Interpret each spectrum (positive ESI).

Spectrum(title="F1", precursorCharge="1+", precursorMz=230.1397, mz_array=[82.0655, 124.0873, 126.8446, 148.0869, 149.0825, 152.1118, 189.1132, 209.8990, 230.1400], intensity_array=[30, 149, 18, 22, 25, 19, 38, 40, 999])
Ion formula C12H16N5+; adduct and structure open. Likely class: Diazines. Retention 4.1 min.
Peaks:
  m/z 82.0655 C5H8N+
  m/z 124.0873 C6H10N3+
  m/z 148.0869 C8H10N3+ (loss of C4H6N2)
  m/z 149.0825 C7H9N4+ (loss of C5H7N)
  m/z 189.1132 C10H13N4+ (loss of C2H3N)
  m/z 230.1400 C12H16N5+ precursor

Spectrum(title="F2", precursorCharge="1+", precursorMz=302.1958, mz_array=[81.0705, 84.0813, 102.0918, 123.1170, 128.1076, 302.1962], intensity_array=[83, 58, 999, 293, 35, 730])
Ion C15H28NO5+, likely [M+H]+ of C15H27NO5; structure open. Retention 4.4 min.
Possible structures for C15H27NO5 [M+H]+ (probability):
  CC1(C)CC(OC(=O)CCC(=O)O)CC(C)(C)N1CCO 0.60
  CC1(C)CC(O)CC(C)(C)N1CCOC(=O)CCC(=O)O 0.05
  CCON1C(C)(C)CC(OC(=O)CCC(=O)O)CC1(C)C 0.04
  CC(O)N1C(C)(C)CC(OC(=O)CCC(=O)O)CC1(C)C 0.03
  not listed 0.28
Peaks:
  m/z 81.0705 C6H9+
  m/z 84.0813 C5H10N+
  m/z 102.0918 C5H12NO+
  m/z 123.1170 C9H15+
  m/z 302.1962 C15H28NO5+ precursor

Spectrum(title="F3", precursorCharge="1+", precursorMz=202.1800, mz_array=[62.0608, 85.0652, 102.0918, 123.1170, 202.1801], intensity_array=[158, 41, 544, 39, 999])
Putatively 4-Hydroxy-1-(2-hydroxyethyl)-2,2,6,6-tetramethylpiperidine (C11H23NO2, [M+H]+): CC1(C)CC(O)CC(C)(C)N1CCO Stereochemistry is not determined. Retention 4.4 min.
Peaks:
  m/z 62.0608 C2H8NO+
  m/z 85.0652 C5H9O+
  m/z 102.0918 C5H12NO+
  m/z 123.1170 C9H15+ (loss of C2H9NO2)
  m/z 202.1801 C11H24NO2+ precursor

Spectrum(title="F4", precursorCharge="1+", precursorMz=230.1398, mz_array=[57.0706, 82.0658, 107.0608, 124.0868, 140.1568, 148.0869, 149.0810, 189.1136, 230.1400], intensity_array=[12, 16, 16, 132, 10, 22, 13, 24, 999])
Ion formula C12H16N5+; adduct and structure open. Retention 4.5 min.
Peaks:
  m/z 57.0706 C4H9+
  m/z 82.0658 C5H8N+
  m/z 107.0608 C6H7N2+
  m/z 124.0868 C6H10N3+
  m/z 148.0869 C8H10N3+ (loss of C4H6N2)
  m/z 189.1136 C10H13N4+ (loss of C2H3N)
  m/z 230.1400 C12H16N5+ precursor

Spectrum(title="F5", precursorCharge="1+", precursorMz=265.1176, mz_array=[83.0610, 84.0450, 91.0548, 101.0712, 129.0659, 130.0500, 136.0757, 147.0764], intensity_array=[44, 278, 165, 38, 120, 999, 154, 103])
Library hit: Phenylacetylglutamine; C13H16N2O4; [M+H]+; C(=O)(O)C(CCC(=N)O)N=C(O)Cc1ccccc1. Regioisomers cannot be ruled out by MS2. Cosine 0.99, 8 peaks. Retention 4.8 min.
Peaks:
  m/z 83.0610 C4H7N2+
  m/z 84.0450 C4H6NO+
  m/z 91.0548 C7H7+ benzyl/tropylium
  m/z 101.0712 C4H9N2O+
  m/z 129.0659 C5H9N2O2+
  m/z 130.0500 C5H8NO3+ (*C(CCC(=N)O)C(=O)O)
  m/z 136.0757 C8H10NO+ (*N=C(O)Cc1ccccc1)
  m/z 147.0764 C5H11N2O3+

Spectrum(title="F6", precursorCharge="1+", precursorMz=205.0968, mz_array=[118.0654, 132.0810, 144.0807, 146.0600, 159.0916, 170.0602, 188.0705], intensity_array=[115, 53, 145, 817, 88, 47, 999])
[M+H]+, C11H12N2O2, OC(=O)C(N)Cc1c[nH]c2ccccc12, Tryptophan [level 2] Could also be O=C(O)CNCc1c[nH]c2ccccc12. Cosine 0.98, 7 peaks. Retention 5.3 min.
Peaks:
  m/z 118.0654 C8H8N+ (loss of C3H5NO2)
  m/z 132.0810 C9H10N+ (loss of C2H3NO2)
  m/z 144.0807 C10H10N+ (loss of CH3NO2)
  m/z 146.0600 C9H8NO+ (loss of C2H5NO)
  m/z 159.0916 C10H11N2+ (loss of CH2O2)
  m/z 170.0602 C11H8NO+ (loss of H2O + NH3)
  m/z 188.0705 C11H10NO2+ (loss of NH3)

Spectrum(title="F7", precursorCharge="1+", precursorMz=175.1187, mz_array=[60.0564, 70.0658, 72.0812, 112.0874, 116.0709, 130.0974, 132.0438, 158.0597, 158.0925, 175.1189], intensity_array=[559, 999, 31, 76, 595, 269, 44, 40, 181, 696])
Level 2: Arginine | C6H14N4O2 | [M+H]+ | N=C(N)NCCCC(N)C(=O)O. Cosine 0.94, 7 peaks. Retention 5.3 min.
Peaks:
  m/z 70.0658 C4H8N+
  m/z 72.0812 C4H10N+
  m/z 112.0874 C5H10N3+ (loss of CH5NO2)
  m/z 116.0709 C5H10NO2+ (*CCCC(N)C(=O)O)
  m/z 130.0974 C5H12N3O+ (loss of CH3NO)
  m/z 158.0925 C6H12N3O2+ (loss of NH3)
  m/z 175.1189 C6H15N4O2+ precursor

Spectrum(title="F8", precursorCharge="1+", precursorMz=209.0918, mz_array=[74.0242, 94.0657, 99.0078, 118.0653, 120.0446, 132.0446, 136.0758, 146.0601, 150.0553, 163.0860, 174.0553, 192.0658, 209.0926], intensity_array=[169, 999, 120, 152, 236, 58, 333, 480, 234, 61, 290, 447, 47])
C10H12N2O3, seen as [M+H]+. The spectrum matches Kynurenine, Nc1ccccc1C(=O)CC(N)C(=O)O (MSI level 2). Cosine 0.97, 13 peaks. Retention 5.5 min.
Peaks:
  m/z 74.0242 C2H4NO2+
  m/z 94.0657 C6H8N+ (*c1ccccc1N)
  m/z 99.0078 C4H3O3+
  m/z 118.0653 C8H8N+ (loss of C2H5NO3)
  m/z 120.0446 C7H6NO+ (*C(=O)c1ccccc1N)
  m/z 132.0446 C8H6NO+ (loss of C2H7NO2)
  m/z 136.0758 C8H10NO+ (*CC(=O)c1ccccc1N)
  m/z 146.0601 C9H8NO+ (loss of CH5NO2)
  m/z 150.0553 C8H8NO2+ (loss of C2H5NO)
  m/z 174.0553 C10H8NO2+ (loss of H2O + NH3)
  m/z 192.0658 C10H10NO3+ (loss of NH3)
  m/z 209.0926 C10H13N2O3+ precursor

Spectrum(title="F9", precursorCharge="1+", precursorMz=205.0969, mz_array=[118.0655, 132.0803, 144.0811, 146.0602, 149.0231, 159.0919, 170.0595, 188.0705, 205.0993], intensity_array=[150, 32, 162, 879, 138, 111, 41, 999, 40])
C11H12N2O2, seen as [M+H]+. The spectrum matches Tryptophan, c12ccccc1c(CC(N)C(=O)O)c[nH]2 (MSI level 2). The spectrum does not separate it from O=C(O)CNCc1c[nH]c2ccccc12. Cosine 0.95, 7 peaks. Retention 5.7 min.
Peaks:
  m/z 118.0655 C8H8N+ (loss of C3H5NO2)
  m/z 132.0803 C9H10N+ (loss of C2H3NO2)
  m/z 144.0811 C10H10N+ (loss of CH3NO2)
  m/z 146.0602 C9H8NO+ (loss of C2H5NO)
  m/z 159.0919 C10H11N2+ (loss of CH2O2)
  m/z 188.0705 C11H10NO2+ (loss of NH3)
  m/z 205.0993 C11H13N2O2+ precursor

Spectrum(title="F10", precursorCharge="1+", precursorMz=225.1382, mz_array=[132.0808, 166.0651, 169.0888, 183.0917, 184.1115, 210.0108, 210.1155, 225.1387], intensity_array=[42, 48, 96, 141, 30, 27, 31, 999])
Ion C15H17N2+, likely [M+H]+ of C15H16N2; structure open. Retention 5.9 min.
Peaks:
  m/z 132.0808 C9H10N+ (loss of C6H7N)
  m/z 166.0651 C12H8N+ (loss of C3H9N)
  m/z 169.0888 C12H11N+•
  m/z 183.0917 C12H11N2+ (loss of C3H6)
  m/z 210.1155 C14H14N2+•
  m/z 225.1387 C15H17N2+ precursor

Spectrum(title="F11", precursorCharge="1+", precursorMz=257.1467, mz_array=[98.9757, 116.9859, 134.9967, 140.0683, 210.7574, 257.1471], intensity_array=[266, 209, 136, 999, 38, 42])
Unassigned. Retention 6.2 min.

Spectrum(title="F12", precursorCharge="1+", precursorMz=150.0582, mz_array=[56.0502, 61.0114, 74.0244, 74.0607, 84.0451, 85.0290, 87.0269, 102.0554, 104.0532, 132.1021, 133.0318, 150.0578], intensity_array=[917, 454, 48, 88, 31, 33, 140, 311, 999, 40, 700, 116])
C5H11NO2S, seen as [M+H]+. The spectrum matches Methionine, CSCCC(N)C(=O)O (MSI level 2). A positional isomer or stereoisomer could give the same spectrum. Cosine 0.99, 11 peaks. Retention 6.2 min.
Peaks:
  m/z 56.0502 C3H6N+ (loss of C2H6O2S)
  m/z 61.0114 C2H5S+ (loss of C3H7NO2)
  m/z 74.0244 C2H4NO2+ (loss of C3H8S)
  m/z 74.0607 C3H8NO+ (loss of C2H4OS)
  m/z 84.0451 C4H6NO+ (loss of CH6OS)
  m/z 85.0290 C4H5O2+ (loss of CH7NS)
  m/z 87.0269 C4H7S+ (loss of CH5NO2)
  m/z 102.0554 C4H8NO2+ (loss of CH4S)
  m/z 104.0532 C4H10NS+ (loss of CH2O2)
  m/z 133.0318 C5H9O2S+ (loss of NH3)
  m/z 150.0578 C5H12NO2S+ precursor

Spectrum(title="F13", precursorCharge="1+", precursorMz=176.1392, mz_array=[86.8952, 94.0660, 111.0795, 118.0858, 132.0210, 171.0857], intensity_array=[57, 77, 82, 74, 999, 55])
Unassigned. Retention 6.4 min.

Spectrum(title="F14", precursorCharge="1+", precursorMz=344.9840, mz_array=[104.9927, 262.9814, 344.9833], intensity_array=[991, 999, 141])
No annotation. Retention 6.4 min.

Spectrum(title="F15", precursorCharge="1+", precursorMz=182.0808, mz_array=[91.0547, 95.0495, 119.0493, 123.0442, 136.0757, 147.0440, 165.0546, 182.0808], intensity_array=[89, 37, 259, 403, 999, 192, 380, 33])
Putatively Tyrosine (C9H11NO3, [M+H]+): NC(Cc1ccc(O)cc1)C(=O)O. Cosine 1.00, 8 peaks. Retention 7.0 min.
Peaks:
  m/z 91.0547 C7H7+ (loss of C2H5NO3)
  m/z 95.0495 C6H7O+ (loss of C3H5NO2)
  m/z 119.0493 C8H7O+ (loss of CH5NO2)
  m/z 123.0442 C7H7O2+ (loss of C2H5NO)
  m/z 136.0757 C8H10NO+ (loss of CH2O2)
  m/z 147.0440 C9H7O2+ (loss of H2O + NH3)
  m/z 165.0546 C9H9O3+ (loss of NH3)
  m/z 182.0808 C9H12NO3+ precursor

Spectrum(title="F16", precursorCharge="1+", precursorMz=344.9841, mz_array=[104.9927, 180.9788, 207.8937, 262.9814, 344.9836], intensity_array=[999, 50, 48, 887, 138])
No annotation. Retention 7.2 min.

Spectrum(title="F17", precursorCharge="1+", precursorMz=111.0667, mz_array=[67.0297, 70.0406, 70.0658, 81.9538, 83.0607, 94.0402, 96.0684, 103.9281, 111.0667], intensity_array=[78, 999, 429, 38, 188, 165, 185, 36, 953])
Ion formula C4H7N4+; adduct and structure open. Retention 7.3 min.
Peaks:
  m/z 67.0297 C3H3N2+ (loss of CH4N2)
  m/z 94.0402 C4H4N3+ (loss of NH3)
  m/z 111.0667 C4H7N4+ precursor

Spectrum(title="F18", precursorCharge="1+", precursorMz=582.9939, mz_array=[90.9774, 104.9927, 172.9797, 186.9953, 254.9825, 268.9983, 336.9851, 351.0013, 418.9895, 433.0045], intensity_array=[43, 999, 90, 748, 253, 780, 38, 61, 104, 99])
Unassigned. Retention 7.6 min.

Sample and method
Species: Homo sapiens
Mass spectrometer: Q-Exactive HF
Study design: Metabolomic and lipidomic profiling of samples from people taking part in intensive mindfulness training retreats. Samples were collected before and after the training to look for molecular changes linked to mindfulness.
Treatment: before mindfulness training (control)
Time: before training
Dataset: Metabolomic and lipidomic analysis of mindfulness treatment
Tags: Metabolomics, lipidomics, LC-MS, mindfulness meditation
Repository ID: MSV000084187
